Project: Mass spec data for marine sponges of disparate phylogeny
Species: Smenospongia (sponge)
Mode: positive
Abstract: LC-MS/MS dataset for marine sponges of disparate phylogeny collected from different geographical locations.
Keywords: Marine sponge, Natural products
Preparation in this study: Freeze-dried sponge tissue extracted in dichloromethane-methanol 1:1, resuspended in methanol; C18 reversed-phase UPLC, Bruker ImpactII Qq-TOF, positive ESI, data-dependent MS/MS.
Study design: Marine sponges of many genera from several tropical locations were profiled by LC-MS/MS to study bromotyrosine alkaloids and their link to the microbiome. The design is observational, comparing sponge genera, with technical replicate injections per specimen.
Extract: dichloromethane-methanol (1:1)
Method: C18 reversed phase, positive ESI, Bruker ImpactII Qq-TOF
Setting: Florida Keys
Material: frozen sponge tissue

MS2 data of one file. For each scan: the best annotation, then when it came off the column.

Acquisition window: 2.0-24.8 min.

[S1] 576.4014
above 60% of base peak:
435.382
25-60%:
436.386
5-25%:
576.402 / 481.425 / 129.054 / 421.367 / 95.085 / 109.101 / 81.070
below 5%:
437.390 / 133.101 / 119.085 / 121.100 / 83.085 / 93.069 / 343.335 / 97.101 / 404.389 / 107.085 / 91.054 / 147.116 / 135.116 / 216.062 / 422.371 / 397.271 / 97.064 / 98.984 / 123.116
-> Ion formula C30H59NO7P+; adduct and structure open. Class: Glycerophospholipids. Eluted at 15.3 min.
Peaks:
81.070 C6H9+
95.085 C7H11+
109.101 C8H13+
119.085 C9H11+
121.100 C9H13+
129.054 C6H9O3+
133.101 C10H13+
421.367 C27H49O3+
435.382 C28H51O3+
481.425 C30H57O4+ (H2NO3P lost)
576.402 precursor

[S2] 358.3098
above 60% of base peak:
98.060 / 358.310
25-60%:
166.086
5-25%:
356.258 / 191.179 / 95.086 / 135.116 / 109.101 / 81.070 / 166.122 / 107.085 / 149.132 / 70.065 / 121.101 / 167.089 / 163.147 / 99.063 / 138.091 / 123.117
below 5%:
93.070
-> Ion formula C24H40NO+; adduct and structure open. Eluted at 14.8 min.
Peaks:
70.065 C4H8N+
81.070 C6H9+
93.070 C7H9+
95.086 C7H11+
98.060 C5H8NO+
107.085 C8H11+
109.101 C8H13+
121.101 C9H13+
123.117 C9H15+
135.116 C10H15+
138.091 C8H12NO+
149.132 C11H17+
163.147 C12H19+
166.122 C10H16NO+
358.310 precursor

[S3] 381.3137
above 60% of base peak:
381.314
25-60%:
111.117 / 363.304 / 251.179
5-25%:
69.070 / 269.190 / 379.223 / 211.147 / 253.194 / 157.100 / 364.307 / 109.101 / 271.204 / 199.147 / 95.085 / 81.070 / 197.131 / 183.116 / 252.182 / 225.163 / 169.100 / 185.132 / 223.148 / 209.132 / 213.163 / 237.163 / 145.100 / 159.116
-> Ion formula C27H41O+; adduct and structure open. Class: Steroids and steroid derivatives. Eluted at 15.4 min.
Peaks:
69.070 C5H9+
81.070 C6H9+
95.085 C7H11+
109.101 C8H13+
111.117 C8H15+
145.100 C11H13+
157.100 C12H13+
159.116 C12H15+
169.100 C13H13+
183.116 C14H15+
185.132 C14H17+
197.131 C15H17+
199.147 C15H19+
209.132 C16H17+
211.147 C16H19+
213.163 C16H21+
223.148 C17H19+
225.163 C17H21+
237.163 C18H21+
251.179 C19H23+
253.194 C19H25+
269.190 C19H25O+
271.204 C19H27O+
363.304 C27H39+ (H2O lost)
381.314 precursor

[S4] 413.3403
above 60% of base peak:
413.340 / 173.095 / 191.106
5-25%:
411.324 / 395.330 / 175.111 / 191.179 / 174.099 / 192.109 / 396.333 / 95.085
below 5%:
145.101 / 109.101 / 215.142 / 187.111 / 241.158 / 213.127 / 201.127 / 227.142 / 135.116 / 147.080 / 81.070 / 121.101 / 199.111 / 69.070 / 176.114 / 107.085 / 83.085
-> Likely formula C28H44O2 ([M+H]+, ion C28H45O2+). Class: Steroids and steroid derivatives. Eluted at 15.6 min.
Peaks:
95.085 C7H11+
109.101 C8H13+
135.116 C10H15+
145.101 C11H13+
147.080 C10H11O+
173.095 C12H13O+
175.111 C12H15O+
187.111 C13H15O+
191.106 C12H15O2+
201.127 C14H17O+
213.127 C15H17O+
215.142 C15H19O+
227.142 C16H19O+
241.158 C17H21O+
395.330 C28H43O+ (H2O lost)
413.340 precursor
Ranked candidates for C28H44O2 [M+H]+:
CC(C)C(C)CCC(C)C1CCC2C3=C(CCC21C)C1(C)CCC(O)CC1=CC3=O (in silico) (0.20)
other (0.80)

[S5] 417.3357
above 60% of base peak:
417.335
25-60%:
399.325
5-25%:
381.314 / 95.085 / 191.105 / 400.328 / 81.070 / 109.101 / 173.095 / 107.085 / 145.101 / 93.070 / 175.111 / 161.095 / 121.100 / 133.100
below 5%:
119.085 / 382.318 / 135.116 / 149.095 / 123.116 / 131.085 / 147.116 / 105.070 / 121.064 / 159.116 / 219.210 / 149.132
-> Ion formula C27H45O3+; adduct and structure open. Eluted at 16.1 min.
Peaks:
81.070 C6H9+
93.070 C7H9+
95.085 C7H11+
105.070 C8H9+
107.085 C8H11+
109.101 C8H13+
119.085 C9H11+
121.064 C8H9O+
121.100 C9H13+
123.116 C9H15+
131.085 C10H11+
133.100 C10H13+
135.116 C10H15+
145.101 C11H13+
147.116 C11H15+
149.095 C10H13O+
149.132 C11H17+
159.116 C12H15+
161.095 C11H13O+
173.095 C12H13O+
175.111 C12H15O+
191.105 C12H15O2+
219.210 C16H27+
381.314 C27H41O+ (2 H2O lost)
399.325 C27H43O2+ (H2O lost)
417.335 precursor
Ranked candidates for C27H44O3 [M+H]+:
CC(C)CCCC(C)C1CCC2C3=CC(=O)C4CC(O)C(O)CC4(C)C3CCC21C (0.08)
5alpha,8alpha-epidioxycholest-6-en-3beta-ol, CC(C)CCCC(C)C1CCC2C1(C)CCC1C23C=CC2(CC(O)CCC12C)OO3 (0.07)
5-hydroxy-5a-cholestane-3,6-dione, CC(C)CCCC(C)C1CCC2C3CC(=O)C4(O)CC(=O)CCC4(C)C3CCC12C (0.04)
other (0.81)

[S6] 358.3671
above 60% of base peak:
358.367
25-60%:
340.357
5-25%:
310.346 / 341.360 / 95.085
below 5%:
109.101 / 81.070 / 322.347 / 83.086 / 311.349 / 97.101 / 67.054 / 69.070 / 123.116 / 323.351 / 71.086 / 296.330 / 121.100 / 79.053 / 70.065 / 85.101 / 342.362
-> Likely formula C22H47NO2 ([M+H]+, ion C22H48NO2+). Eluted at 16.3 min.
Peaks:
67.054 C5H7+
69.070 C5H9+
81.070 C6H9+
83.086 C6H11+
95.085 C7H11+
97.101 C7H13+
109.101 C8H13+
310.346 C21H44N+ (CH4O2 lost)
322.347 C22H44N+ (2 H2O lost)
340.357 C22H46NO+ (H2O lost)
358.367 precursor

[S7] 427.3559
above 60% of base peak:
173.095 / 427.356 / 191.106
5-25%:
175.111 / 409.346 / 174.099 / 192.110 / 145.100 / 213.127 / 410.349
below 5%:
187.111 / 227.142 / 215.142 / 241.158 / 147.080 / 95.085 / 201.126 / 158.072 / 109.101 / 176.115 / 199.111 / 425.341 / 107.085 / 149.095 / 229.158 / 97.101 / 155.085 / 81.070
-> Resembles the [M+H-H2O]+ spectrum of Ergosterol peroxide (CC(C)C(C)C=CC(C)C1CCC2C1(C)CCC1C23C=CC2(CC(O)CCC12C)OO3, m/z 411.3258); the precursor differs by +CH4. That gives C29H47O2+. Treat the relationship as a lead only. Eluted at 16.2 min.
Peaks:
107.085 C8H11+
109.101 C8H13+
145.100 C11H13+
147.080 C10H11O+
149.095 C10H13O+
155.085 C12H11+
173.095 C12H13O+
175.111 C12H15O+
187.111 C13H15O+
191.106 C12H15O2+
199.111 C14H15O+
201.126 C14H17O+
213.127 C15H17O+
215.142 C15H19O+
227.142 C16H19O+
229.158 C16H21O+
241.158 C17H21O+
409.346 C29H45O+ (H2O lost)
427.356 precursor

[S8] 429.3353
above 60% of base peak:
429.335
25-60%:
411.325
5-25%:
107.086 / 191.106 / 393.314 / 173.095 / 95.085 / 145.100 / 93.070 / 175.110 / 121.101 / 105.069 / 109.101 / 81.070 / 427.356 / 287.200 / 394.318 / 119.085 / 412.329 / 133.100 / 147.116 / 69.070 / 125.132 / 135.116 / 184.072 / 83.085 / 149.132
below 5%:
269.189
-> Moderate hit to Ergosterol peroxide, CC(C)C(C)C=CC(C)C1CCC2C1(C)CCC1C23C=CC2(CC(O)CCC12C)OO3; C28H44O3 as [M+H]+. The formula is firmer than the structure. Belongs to Steroids and steroid derivatives. Eluted at 16.1 min.
Peaks:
69.070 C5H9+
81.070 C6H9+
83.085 C6H11+
93.070 C7H9+
95.085 C7H11+
105.069 C8H9+
107.086 C8H11+
109.101 C8H13+
119.085 C9H11+
121.101 C9H13+
133.100 C10H13+
135.116 C10H15+
145.100 C11H13+
147.116 C11H15+
149.132 C11H17+
173.095 C12H13O+
175.110 C12H15O+
191.106 C12H15O2+
269.189 C19H25O+
393.314 C28H41O+ (2 H2O lost)
411.325 C28H43O2+ (H2O lost)
429.335 precursor

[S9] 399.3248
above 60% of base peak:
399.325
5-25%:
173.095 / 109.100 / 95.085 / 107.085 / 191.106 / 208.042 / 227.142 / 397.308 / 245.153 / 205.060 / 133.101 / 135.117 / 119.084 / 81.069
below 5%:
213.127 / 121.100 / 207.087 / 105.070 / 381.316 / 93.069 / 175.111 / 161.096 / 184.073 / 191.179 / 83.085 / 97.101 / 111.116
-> Level 4: C27H43O2+. Eluted at 15.6 min.
Peaks:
81.069 C6H9+
83.085 C6H11+
93.069 C7H9+
95.085 C7H11+
97.101 C7H13+
105.070 C8H9+
107.085 C8H11+
109.100 C8H13+
111.116 C8H15+
119.084 C9H11+
121.100 C9H13+
133.101 C10H13+
135.117 C10H15+
161.096 C11H13O+
173.095 C12H13O+
175.111 C12H15O+
191.106 C12H15O2+
213.127 C15H17O+
227.142 C16H19O+
245.153 C16H21O2+
381.316 C27H41O+ (H2O lost)
399.325 precursor

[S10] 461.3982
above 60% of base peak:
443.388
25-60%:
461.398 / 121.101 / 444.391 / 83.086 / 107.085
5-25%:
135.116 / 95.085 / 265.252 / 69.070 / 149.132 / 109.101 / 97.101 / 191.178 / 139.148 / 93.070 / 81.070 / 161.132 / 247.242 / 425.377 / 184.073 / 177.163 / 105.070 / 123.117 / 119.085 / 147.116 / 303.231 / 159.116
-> Likely formula C30H52O3 ([M+H]+, ion C30H53O3+). Eluted at 14.9 min.
Peaks:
69.070 C5H9+
81.070 C6H9+
83.086 C6H11+
93.070 C7H9+
95.085 C7H11+
97.101 C7H13+
105.070 C8H9+
107.085 C8H11+
109.101 C8H13+
119.085 C9H11+
121.101 C9H13+
123.117 C9H15+
135.116 C10H15+
139.148 C10H19+
147.116 C11H15+
149.132 C11H17+
159.116 C12H15+
161.132 C12H17+
177.163 C13H21+
247.242 C18H31+
265.252 C18H33O+
303.231 C20H31O2+
425.377 C30H49O+ (2 H2O lost)
443.388 C30H51O2+ (H2O lost)
461.398 precursor

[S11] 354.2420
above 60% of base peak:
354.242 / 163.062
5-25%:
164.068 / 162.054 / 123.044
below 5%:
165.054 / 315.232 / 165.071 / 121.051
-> Likely formula C23H31NO2 ([M+H]+, ion C23H32NO2+). Class: Benzoxazoles. Eluted at 15.5 min.
Peaks:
123.044 C7H7O2+
162.054 C9H8NO2+
163.062 C9H9NO2+•
354.242 precursor
Ranked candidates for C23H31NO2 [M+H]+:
CC1=CCCC2C1(C)CCC(C)C2(C)Cc1cc(O)cc2nc(C)oc12 (0.18)
CC1CCC2C(C)(C)CCCC23Oc2c(ccc4c2CNC4=O)CC13C (0.04)
other (0.78)

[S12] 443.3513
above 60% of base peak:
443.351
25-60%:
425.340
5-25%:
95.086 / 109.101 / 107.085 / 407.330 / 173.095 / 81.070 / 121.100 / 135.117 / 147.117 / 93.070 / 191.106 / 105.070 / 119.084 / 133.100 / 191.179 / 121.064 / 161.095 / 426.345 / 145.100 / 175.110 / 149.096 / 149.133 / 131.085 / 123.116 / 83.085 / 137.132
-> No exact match. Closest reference: Ergosterol peroxide, CC(C)C(C)C=CC(C)C1CCC2C1(C)CCC1C23C=CC2(CC(O)CCC12C)OO3 ([M+H]+ 429.3363), shifted by +14.0157 (+CH2). Formula C29H46O3, [M+H]+. Treat the relationship as a lead only. Eluted at 16.2 min.
Peaks:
81.070 C6H9+
83.085 C6H11+
93.070 C7H9+
95.086 C7H11+
105.070 C8H9+
107.085 C8H11+
109.101 C8H13+
119.084 C9H11+
121.064 C8H9O+
121.100 C9H13+
123.116 C9H15+
131.085 C10H11+
133.100 C10H13+
135.117 C10H15+
137.132 C10H17+
145.100 C11H13+
147.117 C11H15+
149.096 C10H13O+
149.133 C11H17+
161.095 C11H13O+
173.095 C12H13O+
175.110 C12H15O+
191.106 C12H15O2+
407.330 C29H43O+ (2 H2O lost)
425.340 C29H45O2+ (H2O lost)
443.351 precursor

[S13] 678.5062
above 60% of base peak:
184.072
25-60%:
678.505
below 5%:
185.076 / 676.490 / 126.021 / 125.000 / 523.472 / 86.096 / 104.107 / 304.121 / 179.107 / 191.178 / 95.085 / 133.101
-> Level 3: PC 28:0 | C36H72NO8P | [M+H]+. Eluted at 14.9 min.
Peaks:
184.072 C5H15NO4P+
678.505 precursor

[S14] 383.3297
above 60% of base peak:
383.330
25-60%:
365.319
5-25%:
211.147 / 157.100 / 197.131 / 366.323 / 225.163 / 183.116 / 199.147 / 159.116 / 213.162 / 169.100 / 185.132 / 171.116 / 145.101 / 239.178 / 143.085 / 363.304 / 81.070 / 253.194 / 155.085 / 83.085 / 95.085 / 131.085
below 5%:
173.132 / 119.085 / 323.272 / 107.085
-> Ion formula C27H43O+; adduct and structure open. Class: Steroids and steroid derivatives. Eluted at 16.1 min.
Peaks:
81.070 C6H9+
83.085 C6H11+
95.085 C7H11+
107.085 C8H11+
119.085 C9H11+
131.085 C10H11+
143.085 C11H11+
145.101 C11H13+
155.085 C12H11+
157.100 C12H13+
159.116 C12H15+
169.100 C13H13+
171.116 C13H15+
173.132 C13H17+
183.116 C14H15+
185.132 C14H17+
197.131 C15H17+
199.147 C15H19+
211.147 C16H19+
213.162 C16H21+
225.163 C17H21+
239.178 C18H23+
253.194 C19H25+
323.272 C24H35+ (C3H8O lost)
365.319 C27H41+ (H2O lost)
383.330 precursor
Ranked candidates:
CC(C)CCCC(C)C1CC=C2C3=C(CCC21C)C1(C)CCC(O)CC1=CC3 as [M+H]+ (0.08)
CC(C)CCCC(C)C1CCC2C3C(O)C=C4CC(O)CCC4(C)C3CC(O)C12C as [M+H-2H2O]+ (0.06)
other (0.86)

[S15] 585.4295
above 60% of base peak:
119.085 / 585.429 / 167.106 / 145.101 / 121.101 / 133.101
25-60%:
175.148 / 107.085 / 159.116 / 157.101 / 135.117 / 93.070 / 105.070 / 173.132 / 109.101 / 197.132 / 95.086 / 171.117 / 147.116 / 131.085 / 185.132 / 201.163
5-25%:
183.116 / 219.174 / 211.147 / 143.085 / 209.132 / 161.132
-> Formula C40H56O3, ion [M+H]+. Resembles Antheraxanthin (CC(C=CC=C(C)C=CC1=C(C)CC(O)CC1(C)C)=CC=CC=C(C)C=CC=C(C)C=CC12OC1(C)CC(O)CC2(C)C) but not peak for peak; possibly an isomer. (Prenol lipids). Eluted at 16.7 min.
Peaks:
93.070 C7H9+
95.086 C7H11+
105.070 C8H9+
107.085 C8H11+
109.101 C8H13+
119.085 C9H11+
121.101 C9H13+
131.085 C10H11+
133.101 C10H13+
135.117 C10H15+
143.085 C11H11+
145.101 C11H13+
147.116 C11H15+
157.101 C12H13+
159.116 C12H15+
161.132 C12H17+
171.117 C13H15+
173.132 C13H17+
175.148 C13H19+
183.116 C14H15+
185.132 C14H17+
197.132 C15H17+
201.163 C15H21+
209.132 C16H17+
211.147 C16H19+
585.429 precursor

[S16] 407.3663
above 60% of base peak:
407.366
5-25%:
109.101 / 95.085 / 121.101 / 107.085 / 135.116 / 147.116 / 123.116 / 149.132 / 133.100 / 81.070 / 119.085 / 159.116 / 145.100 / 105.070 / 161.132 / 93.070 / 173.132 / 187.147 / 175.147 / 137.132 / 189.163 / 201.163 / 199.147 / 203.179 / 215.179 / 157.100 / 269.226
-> Ion formula C30H47+; adduct and structure open. Eluted at 16.1 min.
Peaks:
81.070 C6H9+
93.070 C7H9+
95.085 C7H11+
105.070 C8H9+
107.085 C8H11+
109.101 C8H13+
119.085 C9H11+
121.101 C9H13+
123.116 C9H15+
133.100 C10H13+
135.116 C10H15+
137.132 C10H17+
145.100 C11H13+
147.116 C11H15+
149.132 C11H17+
157.100 C12H13+
159.116 C12H15+
161.132 C12H17+
173.132 C13H17+
175.147 C13H19+
187.147 C14H19+
189.163 C14H21+
199.147 C15H19+
201.163 C15H21+
203.179 C15H23+
215.179 C16H23+
269.226 C20H29+
407.366 precursor

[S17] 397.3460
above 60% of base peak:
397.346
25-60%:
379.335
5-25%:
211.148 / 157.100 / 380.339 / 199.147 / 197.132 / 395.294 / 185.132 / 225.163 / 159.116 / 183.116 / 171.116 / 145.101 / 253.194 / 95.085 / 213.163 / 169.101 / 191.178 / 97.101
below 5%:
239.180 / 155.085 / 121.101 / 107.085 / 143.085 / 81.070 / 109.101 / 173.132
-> Ion formula C28H45O+; adduct and structure open. Class: Steroids and steroid derivatives. Eluted at 16.5 min.
Peaks:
81.070 C6H9+
95.085 C7H11+
97.101 C7H13+
107.085 C8H11+
109.101 C8H13+
121.101 C9H13+
143.085 C11H11+
145.101 C11H13+
155.085 C12H11+
157.100 C12H13+
159.116 C12H15+
169.101 C13H13+
171.116 C13H15+
173.132 C13H17+
183.116 C14H15+
185.132 C14H17+
197.132 C15H17+
199.147 C15H19+
211.148 C16H19+
213.163 C16H21+
225.163 C17H21+
239.180 C18H23+
253.194 C19H25+
379.335 C28H43+ (H2O lost)
397.346 precursor

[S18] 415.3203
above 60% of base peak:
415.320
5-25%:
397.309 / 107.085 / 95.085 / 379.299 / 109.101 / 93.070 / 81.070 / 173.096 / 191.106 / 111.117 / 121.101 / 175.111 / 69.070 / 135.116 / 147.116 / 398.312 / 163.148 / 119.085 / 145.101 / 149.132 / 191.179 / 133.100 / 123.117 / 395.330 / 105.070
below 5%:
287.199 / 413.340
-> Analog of Ergosterol peroxide (CC(C)C(C)C=CC(C)C1CCC2C1(C)CCC1C23C=CC2(CC(O)CCC12C)OO3); mass difference -14.0157, -CH2. That gives C27H42O3 ([M+H]+). Treat the relationship as a lead only. Eluted at 15.4 min.
Peaks:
69.070 C5H9+
81.070 C6H9+
93.070 C7H9+
95.085 C7H11+
105.070 C8H9+
107.085 C8H11+
109.101 C8H13+
119.085 C9H11+
121.101 C9H13+
123.117 C9H15+
133.100 C10H13+
135.116 C10H15+
145.101 C11H13+
147.116 C11H15+
149.132 C11H17+
163.148 C12H19+
173.096 C12H13O+
175.111 C12H15O+
191.106 C12H15O2+
379.299 C27H39O+ (2 H2O lost)
397.309 C27H41O2+ (H2O lost)
415.320 precursor

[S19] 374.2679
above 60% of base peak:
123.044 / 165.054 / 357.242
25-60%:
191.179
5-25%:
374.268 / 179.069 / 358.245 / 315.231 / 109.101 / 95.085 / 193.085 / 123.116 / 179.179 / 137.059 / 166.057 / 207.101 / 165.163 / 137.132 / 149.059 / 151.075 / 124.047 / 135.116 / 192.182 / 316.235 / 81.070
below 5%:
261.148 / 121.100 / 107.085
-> Ion formula C23H36NO3+; adduct and structure open. Eluted at 15.3 min.
Peaks:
81.070 C6H9+
95.085 C7H11+
107.085 C8H11+
109.101 C8H13+
121.100 C9H13+
123.044 C7H7O2+
123.116 C9H15+
135.116 C10H15+
137.059 C8H9O2+
137.132 C10H17+
149.059 C9H9O2+
151.075 C9H11O2+
165.054 C9H9O3+
165.163 C12H21+
179.069 C10H11O3+
179.179 C13H23+
193.085 C11H13O3+
207.101 C12H15O3+
261.148 C16H21O3+
315.231 C21H31O2+ (C2H5NO lost)
357.242 C23H33O3+ (NH3 lost)
374.268 precursor

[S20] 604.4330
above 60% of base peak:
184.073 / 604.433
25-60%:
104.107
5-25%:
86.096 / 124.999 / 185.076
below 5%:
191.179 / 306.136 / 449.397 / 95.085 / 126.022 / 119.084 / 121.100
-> LPC 24:2, C32H62NO7P, [M+H]+; lysophosphatidylcholine by its class-specific fragments. Eluted at 14.7 min.
Peaks:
86.096 C5H12N+
104.107 C5H14NO+
124.999 C2H6O4P+
184.073 C5H15NO4P+
604.433 precursor
